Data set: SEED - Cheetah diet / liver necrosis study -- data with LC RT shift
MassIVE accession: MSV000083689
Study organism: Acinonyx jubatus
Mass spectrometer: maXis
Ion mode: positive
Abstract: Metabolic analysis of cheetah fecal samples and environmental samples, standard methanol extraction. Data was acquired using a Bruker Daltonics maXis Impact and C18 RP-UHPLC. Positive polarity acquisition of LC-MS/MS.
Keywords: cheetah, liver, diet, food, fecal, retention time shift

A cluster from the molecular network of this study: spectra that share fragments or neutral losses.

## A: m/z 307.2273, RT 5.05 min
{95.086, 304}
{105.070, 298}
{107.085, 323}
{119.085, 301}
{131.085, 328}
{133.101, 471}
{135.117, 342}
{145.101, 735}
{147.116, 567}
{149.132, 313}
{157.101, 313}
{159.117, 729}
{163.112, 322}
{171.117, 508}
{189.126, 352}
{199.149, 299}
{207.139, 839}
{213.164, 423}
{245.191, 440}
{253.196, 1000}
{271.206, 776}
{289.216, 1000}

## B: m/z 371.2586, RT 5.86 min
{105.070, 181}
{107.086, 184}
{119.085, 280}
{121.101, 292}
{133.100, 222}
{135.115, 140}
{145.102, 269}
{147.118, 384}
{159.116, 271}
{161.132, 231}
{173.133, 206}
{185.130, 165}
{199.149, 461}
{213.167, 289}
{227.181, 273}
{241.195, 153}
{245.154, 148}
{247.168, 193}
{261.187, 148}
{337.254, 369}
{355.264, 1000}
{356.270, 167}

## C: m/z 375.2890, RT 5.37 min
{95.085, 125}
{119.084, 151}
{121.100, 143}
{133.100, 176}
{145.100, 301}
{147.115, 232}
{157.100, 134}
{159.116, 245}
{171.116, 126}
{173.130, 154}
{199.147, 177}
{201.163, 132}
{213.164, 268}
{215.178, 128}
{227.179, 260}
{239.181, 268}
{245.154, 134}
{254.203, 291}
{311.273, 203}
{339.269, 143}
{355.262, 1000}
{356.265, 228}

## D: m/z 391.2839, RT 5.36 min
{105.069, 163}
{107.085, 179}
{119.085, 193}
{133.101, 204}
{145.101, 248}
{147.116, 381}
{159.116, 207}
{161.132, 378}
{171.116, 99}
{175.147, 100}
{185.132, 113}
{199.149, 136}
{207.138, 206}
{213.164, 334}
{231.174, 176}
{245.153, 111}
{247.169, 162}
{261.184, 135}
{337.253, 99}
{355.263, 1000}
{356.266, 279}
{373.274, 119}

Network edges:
C to D: +15.995, +O
B to D: +20.025, +H4O
A to D: +84.057, +C5H8O

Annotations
D: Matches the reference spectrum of cholic acid. Formula C24H40O5, ion [M+H-H2O]+, structure CC(CCC(=O)O)C1CCC2C3C(O)CC4CC(O)CCC4(C)C3CC(O)C12C.
C: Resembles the [M+H-H2O]+ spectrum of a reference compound (CC(C=CC(=O)O)C1CCC2C3C(O)CC4CC(O)CCC4(C)C3CCC12C, m/z 373.2737); the precursor differs by +H2. That gives C24H39O3+. Reads as two more hydrogens (a reduced form). Treat the relationship as a lead only.
B: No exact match. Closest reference: 6a,12a-Dihydroxylithocholic acid, CC(CCC(=O)O)C1CCC2C3CC(O)C4CC(O)CCC4(C)C3CC(O)C12C ([M+H-2H2O]+ 373.2737), shifted by -2.0157 (-H2). That gives C24H35O3+. Treat the relationship as a lead only.
A: Level 3: related to the [M+H]+ ion of 11-Keto-pregnanediol, CC(O)C1CCC2C3CCC4CC(O)CCC4(C)C3C(=O)CC12C, with -C2H4 (-28.0313 Da). Formula C19H30O3, [M+H]+. The scaffold is a hypothesis.
